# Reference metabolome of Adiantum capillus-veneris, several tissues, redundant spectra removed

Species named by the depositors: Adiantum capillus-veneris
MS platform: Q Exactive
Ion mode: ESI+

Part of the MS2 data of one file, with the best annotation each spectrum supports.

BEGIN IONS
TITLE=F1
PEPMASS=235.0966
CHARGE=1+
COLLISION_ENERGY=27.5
175.0755 100 C11H11O2+ (C2H4O2 lost)
235.0966 10 C13H15O4+ precursor
160.0520 5
57.0708 5 C4H9+
129.0700 4 C10H9+
157.0648 4
115.0545 3
179.1068 3
191.0706 3
189.0910 3
147.0803 3
161.0600 2
117.0701 2
218.0810 2
132.0571 2
END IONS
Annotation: The ion is C13H15O4+. (p = 1.00)

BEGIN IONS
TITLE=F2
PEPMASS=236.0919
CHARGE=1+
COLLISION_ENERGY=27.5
218.0813 100 C12H12NO3+ (H2O lost)
236.0919 97 C12H14NO4+ precursor
162.0551 15 C9H8NO2+ (C3H6O2 lost)
190.0864 11 C11H12NO2+ (CH2O2 lost)
134.0604 3
69.9658 2
144.0812 2
172.0756 2
135.0440 2
219.0843 2
END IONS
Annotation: Likely formula C12H13NO4 ([M+H]+, ion C12H14NO4+). (p = 0.79)

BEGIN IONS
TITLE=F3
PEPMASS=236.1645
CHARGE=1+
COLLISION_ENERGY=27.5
149.0599 100 C9H9O2+ (C5H13N lost)
219.1382 53 C14H19O2+ (NH3 lost)
236.1652 51 C14H22NO2+ precursor
131.0494 39
163.0756 31 C10H11O2+ (C4H11N lost)
145.0650 19
103.0547 13 C8H7+
117.0703 11 C9H9+
137.0599 9 C8H9O2+ (C6H13N lost)
123.0445 5 C7H7O2+
218.0818 4
159.0808 4
177.0908 4
91.0548 3
131.0858 3
69.9262 2
END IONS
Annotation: The ion is C14H22NO2+. Class: Tetrahydroisoquinolines. (p = 1.00)

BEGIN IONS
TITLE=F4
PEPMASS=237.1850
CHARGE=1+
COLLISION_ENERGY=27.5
133.1014 100 C10H13+
81.0705 83 C6H9+
151.1119 79 C10H15O+ (C5H10O lost)
107.0859 69 C8H11+
105.0704 66 C8H9+
71.0500 62 C4H7O+
93.0705 60 C7H9+
163.0392 56
237.1851 56 C15H25O2+ precursor
219.1743 55 C15H23O+ (H2O lost)
121.1016 51 C9H13+
109.1016 44 C8H13+
127.1120 41 C8H15O+
95.0861 40 C7H11+
95.0497 38 C6H7O+
69.0707 37 C5H9+
145.1013 37
83.0499 35 C5H7O+
98.9759 34
55.0552 31 C4H7+
123.1168 30 C9H15+
119.0858 29 C9H11+
END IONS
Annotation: The ion is C15H25O2+. (p = 1.00)

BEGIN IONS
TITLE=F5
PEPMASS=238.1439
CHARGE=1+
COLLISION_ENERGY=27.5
120.0811 100 C8H10N+
174.1279 69 C12H16N+ (CH2O2 + H2O lost)
192.1385 64 C12H18NO+ (CH2O2 lost)
238.1440 63 C13H20NO3+ precursor
220.1333 21 C13H18NO2+ (H2O lost)
103.0548 16 C8H7+
55.0551 14
117.0703 12 C9H9+
73.0656 11
105.0704 11 C8H9+
105.0340 7
166.0865 7
91.0548 7 C7H7+
107.0497 6 C7H7O+
131.0494 6
72.0816 5
79.0550 5
129.0703 4
118.0657 4 C8H8N+
137.0599 3
93.0705 2
149.0599 2 C9H9O2+ (C4H11NO lost)
END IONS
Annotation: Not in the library, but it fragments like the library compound (CC(O)CNC(Cc1ccccc1)C(=O)O) offset by +14.0157 = +CH2. Ion C13H20NO3+, neutral C13H19NO3. The formula is firmer than the structure.

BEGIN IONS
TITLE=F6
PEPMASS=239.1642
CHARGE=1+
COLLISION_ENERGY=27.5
105.0704 100 C8H9+
119.0859 67 C9H11+
161.1327 61 C12H17+ (C2H6O3 lost)
81.0706 61 C6H9+
133.1013 53 C10H13+
93.0705 46 C7H9+
97.0654 46 C6H9O+
95.0861 44 C7H11+
221.1537 35 C14H21O2+ (H2O lost)
91.0548 25 C7H7+
107.0860 25 C8H11+
79.0549 22 C6H7+
67.0551 21 C5H7+
197.1324 20
159.1167 18 C12H15+ (C2H8O3 lost)
149.1327 17 C11H17+ (C3H6O3 lost)
95.0497 17
183.1171 15
203.1437 14 C14H19O+ (2 H2O lost)
239.1634 13 C14H23O3+ precursor
69.0708 13 C5H9+
55.0552 10 C4H7+
END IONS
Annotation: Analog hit: Oxandrolone | CC12COC(=O)CC1CCC1C2CCC2(C)C1CCC2(C)O | [M+H]+ | delta -68.0626 | -C5H8. So [M+H]+ of C14H22O3. The formula is firmer than the structure.

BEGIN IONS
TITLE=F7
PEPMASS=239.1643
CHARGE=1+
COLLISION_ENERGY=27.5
119.0858 100 C9H11+
161.1327 74 C12H17+ (C2H6O3 lost)
105.0704 62 C8H9+
97.0654 61 C6H9O+
91.0548 43 C7H7+
95.0861 40 C7H11+
93.0705 35 C7H9+
81.0706 28 C6H9+
133.1012 28 C10H13+
137.0598 28 C8H9O2+
107.0860 26 C8H11+
203.1435 21 C14H19O+ (2 H2O lost)
89.0604 21
221.1541 21 C14H21O2+ (H2O lost)
67.0550 20 C5H7+
123.0807 19 C8H11O+
81.0342 19 C5H5O+
179.1434 18 C12H19O+ (C2H4O2 lost)
79.0550 17 C6H7+
137.0959 17 C9H13O+
109.1018 14 C8H13+
121.1014 14 C9H13+
END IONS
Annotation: Likely formula C14H22O3 ([M+H]+, ion C14H23O3+). (p = 0.80)

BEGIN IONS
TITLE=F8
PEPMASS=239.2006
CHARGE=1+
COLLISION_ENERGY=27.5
221.1901 100 C15H25O+ (H2O lost)
109.1017 30 C8H13+
203.1796 26 C15H23+ (2 H2O lost)
81.0705 25 C6H9+
95.0861 23 C7H11+
121.1015 23 C9H13+
69.0706 17 C5H9+
123.1169 16 C9H15+
119.0859 14 C9H11+
147.1169 12
105.0703 10 C8H9+
179.1796 10 C13H23+ (C2H4O2 lost)
93.0705 10 C7H9+
137.1325 9 C10H17+
107.0861 9 C8H11+
55.0550 9 C4H7+
133.1015 8
67.0551 7 C5H7+
165.1272 6 C11H17O+ (C4H10O lost)
135.1171 5 C10H15+
161.1327 5 C12H17+ (C3H10O2 lost)
91.0549 5 C7H7+
END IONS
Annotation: Likely formula C15H26O2 ([M+H]+, ion C15H27O2+). Class: Prenol lipids. (p = 0.94)

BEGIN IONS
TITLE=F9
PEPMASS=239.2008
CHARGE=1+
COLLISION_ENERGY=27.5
221.1902 100 C15H25O+ (H2O lost)
109.1017 35 C8H13+
95.0861 34 C7H11+
81.0706 31 C6H9+
203.1798 28 C15H23+ (2 H2O lost)
121.1015 21 C9H13+
123.1172 21 C9H15+
119.0858 20 C9H11+
69.0707 19 C5H9+
93.0704 16 C7H9+
105.0703 15 C8H9+
67.0551 15 C5H7+
147.1172 14
107.0861 14 C8H11+
133.1013 13
99.0448 11 C5H7O2+
179.1796 11 C13H23+ (C2H4O2 lost)
91.0549 11 C7H7+
55.0551 11 C4H7+
161.1323 9 C12H17+ (C3H10O2 lost)
137.1327 9 C10H17+
135.1170 8 C10H15+
END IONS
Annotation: Likely formula C15H26O2 ([M+H]+, ion C15H27O2+). Class: Prenol lipids. (p = 0.94)

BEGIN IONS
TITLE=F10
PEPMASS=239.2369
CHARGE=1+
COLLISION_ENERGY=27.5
57.0708 100 C4H9+
95.0861 71 C7H11+
71.0863 60 C5H11+
81.0706 50 C6H9+
67.0551 49 C5H7+
83.0862 28 C6H11+
85.1018 27 C6H13+
109.1016 26 C8H13+
69.0707 24 C5H9+
55.0551 23 C4H7+
97.1017 13 C7H13+
123.1170 8 C9H15+
79.0549 4 C6H7+
85.0654 3
93.0705 3
99.0809 3
137.1328 3
111.1171 2
239.2365 2 C16H31O+ precursor
END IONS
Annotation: The ion is C16H31O+. Class: Fatty Acyls. (p = 1.00)

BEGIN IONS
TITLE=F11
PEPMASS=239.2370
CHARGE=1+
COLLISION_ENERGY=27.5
57.0708 100 C4H9+
95.0861 74 C7H11+
71.0863 59 C5H11+
81.0706 54 C6H9+
67.0551 51 C5H7+
85.1019 29 C6H13+
83.0862 28 C6H11+
109.1016 26 C8H13+
55.0551 24 C4H7+
69.0707 23 C5H9+
97.1018 11 C7H13+
123.1171 9 C9H15+
79.0550 5 C6H7+
85.0654 4
93.0705 3
99.0446 3
81.0342 3
137.1327 2
89.0604 2
END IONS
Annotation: The ion is C16H31O+. Class: Fatty Acyls. (p = 1.00)

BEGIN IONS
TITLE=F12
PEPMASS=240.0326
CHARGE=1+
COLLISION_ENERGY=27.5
120.0447 100 C7H6NO+
118.0655 82 C8H8N+
92.0501 61 C6H6N+
222.0221 57 C10H8NO3S+ (H2O lost)
116.0499 45 C8H6N+
240.0326 43 C10H10NO4S+ precursor
194.0273 43 C9H8NO2S+ (CH2O2 lost)
91.0548 26 C7H7+
148.0216 23 C8H6NS+ (C2H4O4 lost)
162.0550 15 C9H8NO2+ (CH2O2S lost)
95.0496 12 C6H7O+
120.9957 11 C3H5O3S+
53.0395 10 C4H5+
117.0579 9
74.9907 8 C2H3OS+
102.9852 8 C3H3O2S+
150.0374 6 C8H8NS+ (C2H2O4 lost)
223.0240 6
105.0454 6
104.0500 5 C7H6N+
144.0448 5 C9H6NO+ (CH4O3S lost)
132.0442 5 C8H6NO+
END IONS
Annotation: Likely formula C10H9NO4S ([M+H]+, ion C10H10NO4S+). (p = 0.91)

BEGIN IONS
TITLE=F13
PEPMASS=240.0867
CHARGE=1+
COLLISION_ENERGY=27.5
240.0868 100 C11H14NO5+ precursor
87.0447 44 C4H7O2+
154.0500 39 C7H8NO3+ (C4H6O2 lost)
222.0762 30 C11H12NO4+ (H2O lost)
126.0552 23 C6H8NO2+
69.0343 21 C4H5O+
194.0814 17 C10H12NO3+ (CH2O2 lost)
124.0524 11 C7H8O2+•
152.0708 7 C8H10NO2+ (C3H4O3 lost)
137.0600 6 C8H9O2+
108.0449 5 C6H6NO+
134.0604 5 C8H8NO+
166.0863 5 C9H12NO2+ (C2H2O3 lost)
135.0679 5 C8H9NO+•
162.0550 4 C9H8NO2+ (C2H6O3 lost)
109.0288 4 C6H5O2+
212.0919 4 C10H14NO4+ (CO lost)
111.0317 3
148.0754 3 C9H10NO+ (C2H4O4 lost)
91.0546 3 C7H7+
138.0547 3 C7H8NO2+
151.0755 2 C9H11O2+ (C2H3NO3 lost)
END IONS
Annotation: Likely formula C11H13NO5 ([M+H]+, ion C11H14NO5+). (p = 0.82)

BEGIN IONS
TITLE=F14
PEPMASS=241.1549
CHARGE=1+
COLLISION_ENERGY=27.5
241.1548 100 C12H21N2O3+ precursor
58.0660 19 C3H8N+
84.0814 9 C5H10N+
196.0968 5 C10H14NO3+ (C2H7N lost)
128.1072 3 C7H14NO+
98.9759 3
224.0268 3
70.0659 2 C4H8N+
198.9852 2
195.0485 2
98.0970 1 C6H12N+
119.0192 1
81.0340 1 C5H5O+
116.9861 1
144.1020 1 C7H14NO2+ (C5H7NO lost)
178.0214 1
56.9657 1
131.0191 1
101.0088 1
156.9748 1
143.0188 1
168.1019 1
END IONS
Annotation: The ion is C12H21N2O3+. Class: Carboxylic acids and derivatives. (p = 1.00).
Chance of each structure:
- N,N-dimethyl-prolyl-proline, C[N+]1(C)CCCC1C(=O)N1CCCC1C(=O)O as [M]+, p=0.30
- CN(C)CCC=CC(=O)N1CCCC1C(=O)O as [M+H]+ (in silico), p=0.03
- something else, p=0.67

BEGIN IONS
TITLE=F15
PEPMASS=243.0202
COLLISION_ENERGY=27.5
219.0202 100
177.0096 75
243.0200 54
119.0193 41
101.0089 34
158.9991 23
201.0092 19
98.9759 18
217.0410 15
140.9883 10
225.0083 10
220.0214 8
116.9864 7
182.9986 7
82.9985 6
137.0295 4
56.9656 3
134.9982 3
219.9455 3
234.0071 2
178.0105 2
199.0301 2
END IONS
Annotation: No confident match or formula.

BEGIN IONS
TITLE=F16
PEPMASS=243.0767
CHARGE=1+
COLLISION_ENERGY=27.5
243.0769 100 C13H11N2O3+ precursor
197.0712 68 C12H9N2O+ (CH2O2 lost)
198.0552 11 C12H8NO2+ (CH3NO lost)
170.0602 10 C11H8NO+ (C2H3NO2 lost)
181.0763 8 C12H9N2+ (CH2O3 lost)
226.0502 7 C13H8NO3+ (NH3 lost)
182.0603 6 C12H8NO+ (CH3NO2 lost)
199.0872 4 C12H11N2O+ (CO2 lost)
225.0664 3 C13H9N2O2+ (H2O lost)
154.0654 3 C11H8N+ (C2H3NO3 lost)
142.0654 3 C10H8N+
226.1435 3
198.0776 2
198.1490 2
169.0766 2
81.0708 2
115.0546 1
END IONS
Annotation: The ion is C13H11N2O3+. (p = 1.00)

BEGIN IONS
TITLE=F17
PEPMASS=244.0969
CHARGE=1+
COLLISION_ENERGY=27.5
244.0971 100 C14H14NO3+ precursor
103.0547 99 C8H7+
96.0450 83 C5H6NO+
131.0493 47 C9H7O+
107.0496 45 C7H7O+
79.0550 33 C6H7+
149.0598 7 C9H9O2+ (C5H5NO lost)
105.0706 3
93.0704 2
END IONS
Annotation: The ion is C14H14NO3+. Class: Phenylpropanoic acids. (p = 0.94).
Chance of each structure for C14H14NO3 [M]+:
- 2-(3-hydroxypyridin-1-ium-1-yl)-3-phenylpropanoate, O=C(O)C(Cc1ccccc1)[n+]1cccc(O)c1, p=0.30
- something else, p=0.70

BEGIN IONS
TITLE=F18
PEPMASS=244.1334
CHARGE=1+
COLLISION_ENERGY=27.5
244.1336 100 C15H18NO2+ precursor
187.1125 40 C13H15O+ (C2H3NO lost)
216.1384 31 C14H18NO+ (CO lost)
159.0807 28 C11H11O+ (C4H7NO lost)
173.0966 19 C12H13O+ (C3H5NO lost)
144.0571 18 C10H8O+•
131.0858 17 C10H11+
158.0728 17 C11H10O+•
186.0914 15 C12H12NO+ (C3H6O lost)
163.1121 14 C11H15O+ (C4H3NO lost)
155.0858 13 C12H11+ (C3H7NO2 lost)
215.1082 11
212.1069 11 C14H14NO+ (CH4O lost)
91.0549 11 C7H7+
184.1123 10 C13H14N+ (C2H4O2 lost)
129.0702 10 C10H9+
158.0965 9 C11H12N+ (C4H6O2 lost)
157.1011 8 C12H13+ (C3H5NO2 lost)
149.0965 8 C10H13O+ (C5H5NO lost)
201.1152 8 C13H15NO+•
172.0767 8 C11H10NO+ (C4H8O lost)
172.0883 7 C12H12O+•
END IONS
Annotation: The ion is C15H18NO2+. (p = 0.98)

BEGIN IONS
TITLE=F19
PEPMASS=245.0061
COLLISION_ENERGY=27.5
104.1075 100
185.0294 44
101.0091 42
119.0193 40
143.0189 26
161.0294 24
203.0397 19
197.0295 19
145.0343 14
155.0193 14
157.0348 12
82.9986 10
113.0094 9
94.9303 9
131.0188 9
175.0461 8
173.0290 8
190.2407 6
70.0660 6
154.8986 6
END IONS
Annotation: Unassigned.

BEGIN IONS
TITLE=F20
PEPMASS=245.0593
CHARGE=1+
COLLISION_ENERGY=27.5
142.0323 100 C6H8NOS+
170.0272 23 C7H8NO2S+ (C2H5NO2 lost)
80.0502 21 C5H6N+
114.0376 16 C5H8NS+
185.1326 7
145.1013 4
143.0856 4
157.1014 4
199.0537 4
245.0591 4 C9H13N2O4S+ precursor
108.0447 4
105.0703 4
131.0855 3
93.0706 3
129.0703 3
107.0861 2
119.0860 2
171.1172 2
227.1793 2
91.0548 2
133.1013 2
227.0491 2
END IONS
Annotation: Likely formula C9H12N2O4S ([M+H]+, ion C9H13N2O4S+). Class: Carboxylic acids and derivatives. (p = 0.94).
Chance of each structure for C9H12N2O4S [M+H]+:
- O=C(O)CNC(=O)C1CSC2CCC(=O)N21 (in silico), p=0.10
- O=C(O)CNC(=O)C12CCC(=O)N1CCS2 (in silico), p=0.05
- something else, p=0.85
